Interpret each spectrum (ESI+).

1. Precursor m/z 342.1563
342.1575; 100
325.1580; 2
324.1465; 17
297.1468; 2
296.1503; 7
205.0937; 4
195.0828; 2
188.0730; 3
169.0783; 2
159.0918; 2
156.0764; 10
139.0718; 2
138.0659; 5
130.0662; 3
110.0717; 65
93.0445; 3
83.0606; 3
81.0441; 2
Putatively His Trp from METLIN (C17H19N5O3, [M+H]+): NC(Cc1c[nH]cn1)C(=O)NC(Cc1c[nH]c2ccccc12)C(=O)O. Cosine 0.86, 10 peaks. RT = 1.5 min.
Peaks: 342.1575 C17H20N5O3+ precursor | 324.1465 C17H18N5O2+ (H2O lost) | 296.1503 C16H18N5O+ (CH2O2 lost) | 159.0918 C10H11N2+ tryptophan immonium | 156.0764 C6H10N3O2+ (C11H10N2O lost) | 138.0659 C6H8N3O+ (piece *C(=O)C(N)Cc1c[nH]cn1) | 110.0717 C5H8N3+ histidine immonium | 83.0606 C4H7N2+ (piece *Cc1c[nH]cn1)

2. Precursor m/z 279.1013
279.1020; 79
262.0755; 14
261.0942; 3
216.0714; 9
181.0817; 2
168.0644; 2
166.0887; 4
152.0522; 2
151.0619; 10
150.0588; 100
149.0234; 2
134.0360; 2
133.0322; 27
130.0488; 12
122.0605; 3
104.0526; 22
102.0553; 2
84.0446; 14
[M+H]+ of gamma-Glutamylmethionine (C10H18N2O5S); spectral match. CSCCC(NC(=O)CCC(N)C(=O)O)C(=O)O. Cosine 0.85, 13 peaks. RT = 1.2 min.
Peaks: 279.1020 C10H19N2O5S+ precursor | 262.0755 C10H16NO5S+ (NH3 lost) | 150.0588 C5H12NO2S+ (piece *NC(CCSC)C(=O)O) | 133.0322 C5H9O2S+ (piece *C(CCSC)C(=O)O) | 122.0605 C7H8NO+ (C3H11NO4S lost) | 104.0526 C4H10NS+ (C6H9NO5 lost) | 102.0553 C4H8NO2+ (piece *CCC(N)C(=O)O) | 84.0446 C4H6NO+ (C6H13NO4S lost)

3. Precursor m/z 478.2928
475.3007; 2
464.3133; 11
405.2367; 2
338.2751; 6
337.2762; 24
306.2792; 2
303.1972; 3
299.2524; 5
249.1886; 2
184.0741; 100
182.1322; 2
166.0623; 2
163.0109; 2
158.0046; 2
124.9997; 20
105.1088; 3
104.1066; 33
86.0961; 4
Ion formula C23H45NO7P+; adduct and structure open. Estimated probability 1.00. RT = 6.9 min.
Peaks: 184.0741 C5H15NO4P+ | 124.9997 C2H6O4P+ | 104.1066 C5H14NO+ | 86.0961 C5H12N+

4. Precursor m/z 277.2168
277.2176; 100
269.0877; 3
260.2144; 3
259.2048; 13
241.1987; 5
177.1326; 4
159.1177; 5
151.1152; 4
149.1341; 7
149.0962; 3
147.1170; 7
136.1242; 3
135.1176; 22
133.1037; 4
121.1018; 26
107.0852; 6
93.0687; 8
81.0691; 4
Ion formula C18H29O2+; adduct and structure open. Estimated probability 1.00. RT = 7.2 min.
Peaks: 277.2176 C18H29O2+ precursor | 260.2144 C18H28O+• | 259.2048 C18H27O+ (H2O lost) | 159.1177 C12H15+ (C6H14O2 lost) | 149.0962 C10H13O+ (C8H16O lost) | 147.1170 C11H15+ (C7H14O2 lost) | 135.1176 C10H15+ (C8H14O2 lost) | 121.1018 C9H13+ (C9H16O2 lost) | 107.0852 C8H11+ (C10H18O2 lost) | 81.0691 C6H9+ (C12H20O2 lost)

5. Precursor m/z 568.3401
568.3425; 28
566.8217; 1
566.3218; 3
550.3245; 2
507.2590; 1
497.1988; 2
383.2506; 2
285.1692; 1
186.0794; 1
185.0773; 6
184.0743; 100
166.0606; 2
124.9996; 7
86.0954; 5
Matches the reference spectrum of LPC 22:6: C30H50NO7P, ion [M+H]+. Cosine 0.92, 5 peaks. RT = 7.0 min.
Peaks: 568.3425 C30H51NO7P+ precursor | 184.0743 C5H15NO4P+ | 124.9996 C2H6O4P+

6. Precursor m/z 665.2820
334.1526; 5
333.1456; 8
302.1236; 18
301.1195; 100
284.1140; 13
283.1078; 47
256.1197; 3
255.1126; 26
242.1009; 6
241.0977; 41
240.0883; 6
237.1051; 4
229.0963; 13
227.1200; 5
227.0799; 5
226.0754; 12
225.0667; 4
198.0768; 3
Ion formula C34H41N4O10+; adduct and structure open. Estimated probability 0.91. RT = 3.4 min.
Peaks: 333.1456 C17H21N2O5+ | 301.1195 C16H17N2O4+ | 283.1078 C16H15N2O3+ | 255.1126 C15H15N2O2+ | 241.0977 C14H13N2O2+ | 229.0963 C13H13N2O2+ | 225.0667 C13H9N2O2+

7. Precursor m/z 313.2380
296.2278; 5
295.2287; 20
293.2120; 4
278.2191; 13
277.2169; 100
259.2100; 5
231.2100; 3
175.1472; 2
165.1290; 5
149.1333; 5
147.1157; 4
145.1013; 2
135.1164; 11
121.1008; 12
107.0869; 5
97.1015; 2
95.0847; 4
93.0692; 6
Ion formula C18H33O4+; adduct and structure open. Estimated probability 1.00. RT = 7.2 min.
Peaks: 277.2169 C18H29O2+ (2 H2O lost) | 149.1333 C11H17+ (C7H16O4 lost) | 135.1164 C10H15+ (C8H18O4 lost) | 121.1008 C9H13+ (C9H20O4 lost) | 93.0692 C7H9+

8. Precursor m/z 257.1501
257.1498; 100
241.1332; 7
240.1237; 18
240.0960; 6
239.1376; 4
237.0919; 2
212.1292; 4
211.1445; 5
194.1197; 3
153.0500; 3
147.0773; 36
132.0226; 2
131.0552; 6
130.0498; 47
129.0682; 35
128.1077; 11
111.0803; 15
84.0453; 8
Ion formula C12H21N2O4+; adduct and structure open. Estimated probability 0.97. RT = 2.4 min.
Possible structures for C12H20N2O4 [M+H]+ (probability): N(2)-[(2E)-3-methylhex-2-enoyl]-glutamine, CCCC(C)=CC(=O)NC(CCC(N)=O)C(=O)O: 0.30 | 5-amino-2-(hept-2-enoylamino)-5-oxopentanoic acid, CCCCC=CC(=O)NC(CCC(N)=O)C(=O)O (in silico): 0.05 | none of these: 0.65
Peaks: 257.1498 C12H21N2O4+ precursor | 240.1237 C12H18NO4+ (NH3 lost) | 211.1445 C11H19N2O2+ (CH2O2 lost) | 147.0773 C5H11N2O3+ (C7H10O lost) | 130.0498 C5H8NO3+ (C7H13NO lost) | 128.1077 C7H14NO+ (C5H7NO3 lost) | 111.0803 C7H11O+ (C5H10N2O3 lost) | 84.0453 C4H6NO+ (C8H15NO3 lost)

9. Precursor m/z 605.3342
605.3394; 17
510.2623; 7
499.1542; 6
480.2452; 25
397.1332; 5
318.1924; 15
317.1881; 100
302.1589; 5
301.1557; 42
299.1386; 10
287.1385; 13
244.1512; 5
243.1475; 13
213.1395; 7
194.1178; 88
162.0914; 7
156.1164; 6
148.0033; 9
Ion C34H45N4O6+, likely [M+H]+ of C34H44N4O6; structure open. Likely class: Tetrapyrroles and derivatives. Estimated probability 0.92. RT = 6.3 min.
Peaks: 605.3394 C34H45N4O6+ precursor | 317.1881 C21H23N3+• | 301.1557 C17H21N2O3+ | 299.1386 C17H19N2O3+ | 287.1385 C16H19N2O3+ | 213.1395 C14H17N2+ | 194.1178 C11H16NO2+ | 162.0914 C10H12NO+

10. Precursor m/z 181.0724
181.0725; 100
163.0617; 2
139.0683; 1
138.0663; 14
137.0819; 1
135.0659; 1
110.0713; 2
Ion formula C7H9N4O2+; adduct and structure open. Likely class: Imidazopyrimidines. Estimated probability 1.00. RT = 1.6 min.
Peaks: 181.0725 C7H9N4O2+ precursor | 163.0617 C7H7N4O+ (H2O lost) | 138.0663 C6H8N3O+ (HNCO lost) | 137.0819 C6H9N4+ (CO2 lost) | 110.0713 C5H8N3+ (C2HNO2 lost)

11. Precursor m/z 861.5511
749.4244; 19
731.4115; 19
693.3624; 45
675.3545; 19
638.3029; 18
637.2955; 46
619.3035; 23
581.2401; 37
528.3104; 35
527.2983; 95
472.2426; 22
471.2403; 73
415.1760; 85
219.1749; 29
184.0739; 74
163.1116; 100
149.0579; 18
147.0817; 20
Not annotated. RT = 12.2 min

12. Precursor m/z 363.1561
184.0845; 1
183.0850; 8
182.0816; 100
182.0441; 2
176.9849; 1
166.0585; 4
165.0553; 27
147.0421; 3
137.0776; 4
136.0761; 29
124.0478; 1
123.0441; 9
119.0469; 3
Ion formula C18H23N2O6+; adduct and structure open. Estimated probability 1.00. RT = 0.6 min.
Peaks: 182.0816 C9H12NO3+ (C9H11NO3 lost) | 165.0553 C9H9O3+ (C9H14N2O3 lost) | 136.0761 C8H10NO+ | 123.0441 C7H7O2+

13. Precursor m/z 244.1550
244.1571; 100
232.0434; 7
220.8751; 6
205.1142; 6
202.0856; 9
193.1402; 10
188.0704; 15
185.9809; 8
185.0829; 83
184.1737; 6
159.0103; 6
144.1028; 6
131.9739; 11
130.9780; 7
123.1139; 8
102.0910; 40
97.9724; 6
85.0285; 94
Ion formula C12H22NO4+; adduct and structure open. Estimated probability 0.99. RT = 1.8 min.
Peaks: 244.1571 C12H22NO4+ precursor | 144.1028 C7H14NO2+ (C5H8O2 lost) | 102.0910 C5H12NO+ (C7H10O3 lost) | 85.0285 C4H5O2+ (C8H17NO2 lost)

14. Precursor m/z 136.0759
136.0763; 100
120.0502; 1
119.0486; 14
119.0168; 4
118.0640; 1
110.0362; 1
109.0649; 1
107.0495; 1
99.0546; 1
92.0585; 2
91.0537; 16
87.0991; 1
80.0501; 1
Ion formula C8H10NO+; adduct and structure open. Possibly formed in the source. Estimated probability 1.00. RT = 0.4 min.
Peaks: 136.0763 C8H10NO+ precursor | 119.0486 C8H7O+ (NH3 lost) | 91.0537 C7H7+ (CH3NO lost) | 80.0501 C5H6N+ (C3H4O lost)

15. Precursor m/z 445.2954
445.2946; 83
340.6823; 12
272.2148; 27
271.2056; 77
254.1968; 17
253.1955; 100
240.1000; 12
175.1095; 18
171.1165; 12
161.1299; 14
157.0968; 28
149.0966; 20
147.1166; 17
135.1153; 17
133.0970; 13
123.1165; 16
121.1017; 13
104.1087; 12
Ion formula C27H41O5+; adduct and structure open. Estimated probability 0.95. RT = 7.1 min.
Possible structures for C27H40O5 [M+H]+ (probability): CC12CCC3C(CC=C4CC(OC(=O)CCCCCCC(=O)O)CCC43C)C1CCC2=O: 0.09 | CC1C2C(CC3C4CC=C5CC(O)CCC5(C)C4CCC32C)OC12CCC(C(=O)O)CO2 (in silico): 0.04 | none of these: 0.87
Peaks: 445.2946 C27H41O5+ precursor | 271.2056 C19H27O+ (C8H14O4 lost) | 253.1955 C19H25+ (C8H16O5 lost) | 240.1000 C12H16O5+• | 171.1165 C13H15+ | 149.0966 C10H13O+ | 147.1166 C11H15+ | 123.1165 C9H15+ | 121.1017 C9H13+

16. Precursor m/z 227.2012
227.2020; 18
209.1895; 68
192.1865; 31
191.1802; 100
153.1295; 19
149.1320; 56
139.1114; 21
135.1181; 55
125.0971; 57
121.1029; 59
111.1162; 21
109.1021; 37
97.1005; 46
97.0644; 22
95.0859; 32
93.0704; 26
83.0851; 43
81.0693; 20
Ion formula C14H27O2+; adduct and structure open. Estimated probability 1.00. RT = 8.2 min.
Peaks: 227.2020 C14H27O2+ precursor | 209.1895 C14H25O+ (H2O lost) | 191.1802 C14H23+ (2 H2O lost) | 149.1320 C11H17+ (C3H10O2 lost) | 139.1114 C9H15O+ (C5H12O lost) | 125.0971 C8H13O+ (C6H14O lost) | 111.1162 C8H15+ (C6H12O2 lost) | 109.1021 C8H13+ (C6H14O2 lost) | 97.1005 C7H13+ (C7H14O2 lost) | 97.0644 C6H9O+ (C8H18O lost) | 95.0859 C7H11+ (C7H16O2 lost) | 93.0704 C7H9+ (C7H18O2 lost) | 83.0851 C6H11+ (C8H16O2 lost) | 81.0693 C6H9+ (C8H18O2 lost)

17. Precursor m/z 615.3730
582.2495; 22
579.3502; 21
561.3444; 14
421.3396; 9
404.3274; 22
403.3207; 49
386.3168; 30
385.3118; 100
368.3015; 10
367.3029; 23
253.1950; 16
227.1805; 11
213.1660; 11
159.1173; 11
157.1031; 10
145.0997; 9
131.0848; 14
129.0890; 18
Ion C32H55O11+, likely [M+H]+ of C32H54O11; structure open. Estimated probability 0.94. RT = 4.7 min.
Peaks: 561.3444 C32H49O8+ (3 H2O lost) | 404.3274 C26H44O3+• | 403.3207 C26H43O3+ | 385.3118 C26H41O2+ | 253.1950 C19H25+ | 159.1173 C12H15+ | 131.0848 C10H11+

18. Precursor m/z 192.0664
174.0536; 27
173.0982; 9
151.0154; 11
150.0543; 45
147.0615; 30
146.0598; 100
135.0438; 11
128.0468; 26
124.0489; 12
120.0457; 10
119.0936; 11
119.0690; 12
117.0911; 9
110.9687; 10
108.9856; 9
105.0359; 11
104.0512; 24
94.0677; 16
Ion formula C10H10NO3+; adduct and structure open. Estimated probability 0.97. RT = 2.9 min.
Peaks: 150.0543 C8H8NO2+ (C2H2O lost) | 146.0598 C9H8NO+ (CH2O2 lost) | 135.0438 C8H7O2+ (C2H3NO lost)

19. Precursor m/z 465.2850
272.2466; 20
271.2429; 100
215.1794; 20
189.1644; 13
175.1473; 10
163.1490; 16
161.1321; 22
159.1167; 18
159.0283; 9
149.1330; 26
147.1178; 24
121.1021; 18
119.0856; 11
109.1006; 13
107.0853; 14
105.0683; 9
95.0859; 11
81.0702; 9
Ion formula C26H41O7+; adduct and structure open. Estimated probability 0.99. RT = 5.9 min.
Peaks: 271.2429 C20H31+ (C6H10O7 lost) | 215.1794 C16H23+ | 189.1644 C14H21+ | 175.1473 C13H19+ | 163.1490 C12H19+ | 161.1321 C12H17+ | 159.1167 C12H15+ | 159.0283 C6H7O5+ | 149.1330 C11H17+ | 147.1178 C11H15+ | 121.1021 C9H13+ | 119.0856 C9H11+ | 109.1006 C8H13+ | 107.0853 C8H11+ | 95.0859 C7H11+ | 81.0702 C6H9+

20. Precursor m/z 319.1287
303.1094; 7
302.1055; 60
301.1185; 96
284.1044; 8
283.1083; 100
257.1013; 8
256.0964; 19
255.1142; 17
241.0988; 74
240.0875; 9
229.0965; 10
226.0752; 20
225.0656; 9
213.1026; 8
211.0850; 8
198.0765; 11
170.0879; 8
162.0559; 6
Ion C16H19N2O5+, likely [M+H]+ of C16H18N2O5; structure open. Estimated probability 0.94. RT = 2.8 min.
Possible structures for C16H18N2O5 [M+H]+ (probability): C=CC1=C(C)C(=O)NC1(O)C=C1NC(=O)C(CCC(=O)O)=C1C: 0.19 | C=CC1=C(C)C(=O)NC1=CC1(O)NC(=O)C(CCC(=O)O)=C1C: 0.08 | C=CC1=C(C)C(O)(C=C2NC(=O)C(CCC(=O)O)=C2C)NC1=O: 0.06 | none of these: 0.67
Peaks: 301.1185 C16H17N2O4+ (H2O lost) | 283.1083 C16H15N2O3+ (2 H2O lost) | 256.0964 C15H14NO3+ (CH5NO2 lost) | 240.0875 C11H14NO5+ (C5H5N lost) | 229.0965 C13H13N2O2+ (C3H6O3 lost) | 225.0656 C13H9N2O2+ (C3H10O3 lost) | 213.1026 C13H13N2O+ (C3H6O4 lost) | 198.0765 C9H12NO4+ (C7H7NO lost) | 162.0559 C9H8NO2+ (C7H11NO3 lost)

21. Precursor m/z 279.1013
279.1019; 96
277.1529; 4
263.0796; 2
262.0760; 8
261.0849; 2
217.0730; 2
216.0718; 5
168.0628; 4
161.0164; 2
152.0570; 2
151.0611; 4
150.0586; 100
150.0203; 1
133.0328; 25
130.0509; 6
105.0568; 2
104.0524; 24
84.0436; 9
C10H18N2O5S, seen as [M+H]+. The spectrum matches gamma-Glutamylmethionine, CSCCC(NC(=O)CCC(N)C(=O)O)C(=O)O (MSI level 2). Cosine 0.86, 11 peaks. RT = 0.8 min.
Peaks: 279.1019 C10H19N2O5S+ precursor | 150.0586 C5H12NO2S+ (piece *NC(CCSC)C(=O)O) | 133.0328 C5H9O2S+ (piece *C(CCSC)C(=O)O) | 130.0509 C5H8NO3+ (piece *C(=O)CCC(N)C(=O)O) | 104.0524 C4H10NS+ (C6H9NO5 lost) | 84.0436 C4H6NO+ (C6H13NO4S lost)

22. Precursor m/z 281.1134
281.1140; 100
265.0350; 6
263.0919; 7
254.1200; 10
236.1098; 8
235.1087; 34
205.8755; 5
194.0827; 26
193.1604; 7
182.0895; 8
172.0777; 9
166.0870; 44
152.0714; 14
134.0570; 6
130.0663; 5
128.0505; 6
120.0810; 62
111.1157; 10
Ion C13H17N2O5+, likely [M+H]+ of C13H16N2O5; structure open. Estimated probability 0.90. RT = 1.8 min.
Possible structures for C13H16N2O5 [M+H]+ (probability): Asp-Phe, NC(CC(=O)O)C(=O)NC(Cc1ccccc1)C(=O)O: 0.30 | beta-aspartyl-phenylalanine, NC(CC(=O)NC(Cc1ccccc1)C(=O)O)C(=O)O: 0.19 | H-phe-asp-oh, NC(Cc1ccccc1)C(=O)NC(CC(=O)O)C(=O)O: 0.12 | none of these: 0.39
Peaks: 281.1140 C13H17N2O5+ precursor | 235.1087 C12H15N2O3+ (CH2O2 lost) | 166.0870 C9H12NO2+ (C4H5NO3 lost) | 152.0714 C8H10NO2+ (C5H7NO3 lost) | 128.0505 C9H6N+ (C4H11NO5 lost) | 120.0810 C8H10N+ (C5H7NO5 lost)

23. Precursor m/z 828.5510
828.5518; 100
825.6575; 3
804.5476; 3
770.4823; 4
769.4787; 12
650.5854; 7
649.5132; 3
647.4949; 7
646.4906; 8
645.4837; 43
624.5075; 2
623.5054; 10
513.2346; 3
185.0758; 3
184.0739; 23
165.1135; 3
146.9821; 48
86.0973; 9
Ion formula C46H80NNaO8P+; adduct and structure open. Estimated probability 0.98. RT = 14.6 min.
Peaks: 828.5518 C46H80NNaO8P+ precursor | 769.4787 C43H71NaO8P+ (C3H9N lost) | 623.5054 C41H67O4+ | 146.9821 C2H5NaO4P+ | 86.0973 C5H12N+

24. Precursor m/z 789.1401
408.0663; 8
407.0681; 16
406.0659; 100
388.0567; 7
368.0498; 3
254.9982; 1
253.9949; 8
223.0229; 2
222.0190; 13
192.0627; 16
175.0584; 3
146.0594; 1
Ion formula C32H30F4N6NaO8S2+; adduct and structure open. Estimated probability 0.95. RT = 3.3 min

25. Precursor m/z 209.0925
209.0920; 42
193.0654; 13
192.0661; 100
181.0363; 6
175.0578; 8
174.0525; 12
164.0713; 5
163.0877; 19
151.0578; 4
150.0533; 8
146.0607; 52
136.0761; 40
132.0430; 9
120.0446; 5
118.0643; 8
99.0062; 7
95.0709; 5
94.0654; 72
Kynurenine, Nc1ccccc1C(=O)CC(N)C(=O)O; C10H12N2O3, [M+H]+. No standard was run. Estimated probability 0.95. RT = 0.9 min.
Possible structures for C10H12N2O3 [M+H]+ (probability): Kynurenine, Nc1ccccc1C(=O)CC(N)C(=O)O: 0.95 | none of these: 0.05
Peaks: 209.0920 C10H13N2O3+ precursor | 192.0661 C10H10NO3+ (NH3 lost) | 164.0713 C9H10NO2+ (CH3NO lost) | 146.0607 C9H8NO+ (CH5NO2 lost) | 136.0761 C8H10NO+ (piece *CC(=O)c1ccccc1N) | 120.0446 C7H6NO+ (piece *C(=O)c1ccccc1N) | 118.0643 C8H8N+ (C2H5NO3 lost) | 94.0654 C6H8N+ (piece *c1ccccc1N)

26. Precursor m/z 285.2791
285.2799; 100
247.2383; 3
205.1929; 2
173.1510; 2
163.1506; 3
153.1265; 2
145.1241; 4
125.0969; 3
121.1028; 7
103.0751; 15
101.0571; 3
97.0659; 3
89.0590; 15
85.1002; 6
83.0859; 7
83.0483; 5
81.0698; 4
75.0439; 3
Ion formula C18H37O2+; adduct and structure open. Estimated probability 1.00. RT = 11.1 min.
Peaks: 285.2799 C18H37O2+ precursor | 153.1265 C10H17O+ (C8H20O lost) | 125.0969 C8H13O+ (C10H24O lost) | 103.0751 C5H11O2+ (C13H26 lost) | 85.1002 C6H13+ | 83.0859 C6H11+ | 83.0483 C5H7O+ | 81.0698 C6H9+ | 75.0439 C3H7O2+

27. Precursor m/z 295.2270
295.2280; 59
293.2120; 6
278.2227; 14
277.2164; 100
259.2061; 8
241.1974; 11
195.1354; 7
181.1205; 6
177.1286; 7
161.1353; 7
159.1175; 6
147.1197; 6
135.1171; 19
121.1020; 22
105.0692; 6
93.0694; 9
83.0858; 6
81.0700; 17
Ion formula C18H31O3+; adduct and structure open. Estimated probability 1.00. RT = 7.2 min.
Peaks: 295.2280 C18H31O3+ precursor | 277.2164 C18H29O2+ (H2O lost) | 259.2061 C18H27O+ (2 H2O lost) | 159.1175 C12H15+ (C6H16O3 lost) | 135.1171 C10H15+ (C8H16O3 lost) | 121.1020 C9H13+ (C9H18O3 lost) | 105.0692 C8H9+ (C10H22O3 lost) | 93.0694 C7H9+ | 83.0858 C6H11+ | 81.0700 C6H9+

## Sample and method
Sample origin: Homo sapiens
MS platform: maXis 4G
Preparation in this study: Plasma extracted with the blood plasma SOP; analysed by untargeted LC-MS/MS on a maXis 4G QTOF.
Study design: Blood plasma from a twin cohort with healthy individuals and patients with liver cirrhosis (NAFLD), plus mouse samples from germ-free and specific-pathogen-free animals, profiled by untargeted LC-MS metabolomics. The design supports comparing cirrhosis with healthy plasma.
Clinical group: healthy
Material: blood plasma
Title: Nobel twin study blood plasma
